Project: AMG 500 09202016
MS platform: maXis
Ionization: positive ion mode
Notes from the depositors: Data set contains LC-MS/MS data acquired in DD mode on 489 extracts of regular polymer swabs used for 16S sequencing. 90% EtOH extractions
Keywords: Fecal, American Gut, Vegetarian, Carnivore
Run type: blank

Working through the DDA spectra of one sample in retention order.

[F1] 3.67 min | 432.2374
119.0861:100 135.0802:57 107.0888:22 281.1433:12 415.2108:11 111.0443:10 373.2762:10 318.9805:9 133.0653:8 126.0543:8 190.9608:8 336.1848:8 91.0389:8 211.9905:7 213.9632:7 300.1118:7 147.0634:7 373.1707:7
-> Composition C24H34NO6+; not identified further.
Peak assignments: 415.2108 = C24H31O6+ (NH3 lost); 135.0802 = C9H11O+; 133.0653 = C9H9O+; 126.0543 = C6H8NO2+; 119.0861 = C9H11+; 111.0443 = C6H7O2+; 91.0389 = C3H7O3+

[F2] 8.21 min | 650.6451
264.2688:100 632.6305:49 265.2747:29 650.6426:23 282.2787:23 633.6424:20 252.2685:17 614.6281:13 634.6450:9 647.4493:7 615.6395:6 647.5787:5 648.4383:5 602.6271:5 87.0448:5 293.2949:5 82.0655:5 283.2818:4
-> Cer 18:1;O2/24:0, C42H83NO3, [M+H]+; ceramide by its class-specific fragments. Double-bond positions are not determined.
Peak assignments: 650.6426 = precursor; 632.6305 = C42H82NO2+ (H2O lost); 282.2787 = C18H36NO+; 264.2688 = C18H34N+; 252.2685 = C17H34N+; 87.0448 = C4H7O2+; 82.0655 = C5H8N+

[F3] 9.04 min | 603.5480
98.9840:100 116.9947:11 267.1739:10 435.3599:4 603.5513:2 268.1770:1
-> C36H76O4P+; most likely C36H75O4P as [M+H]+. No structure assigned. Likely class: Organic phosphoric acids and derivatives.
Ranked candidates for C36H75O4P [M+H]+: tridodecyl phosphate, CCCCCCCCCCCCOP(=O)(OCCCCCCCCCCCC)OCCCCCCCCCCCC: 0.45; tris(2-butyloctyl) phosphate, CCCCCCC(CCCC)COP(=O)(OCC(CCCC)CCCCCC)OCC(CCCC)CCCCCC: 0.06; tris(10-methylundecyl) phosphate, CC(C)CCCCCCCCCOP(=O)(OCCCCCCCCCC(C)C)OCCCCCCCCCC(C)C: 0.06; tris(2,6,8-trimethylnonyl) phosphate, CC(C)CC(C)CCCC(C)COP(=O)(OCC(C)CCCC(C)CC(C)C)OCC(C)CCCC(C)CC(C)C: 0.05; none of these: 0.38
Peak assignments: 603.5513 = precursor; 98.9840 = H4O4P+

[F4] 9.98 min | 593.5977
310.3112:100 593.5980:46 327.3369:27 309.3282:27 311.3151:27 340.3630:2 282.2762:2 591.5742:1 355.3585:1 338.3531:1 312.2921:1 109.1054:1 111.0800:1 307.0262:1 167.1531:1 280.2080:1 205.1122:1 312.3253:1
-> C38H77N2O2+; most likely C38H76N2O2 as [M+H]+. No structure assigned. Likely class: Fatty Acyls.
Ranked candidates for C38H76N2O2 [M+H]+: CCCCCCCCCCCCCCCCCC(=O)NCCNC(=O)CCCCCCCCCCCCCCCCC: 0.53; none of these: 0.47
Peak assignments: 593.5980 = precursor; 327.3369 = C20H43N2O+; 310.3112 = C20H40NO+
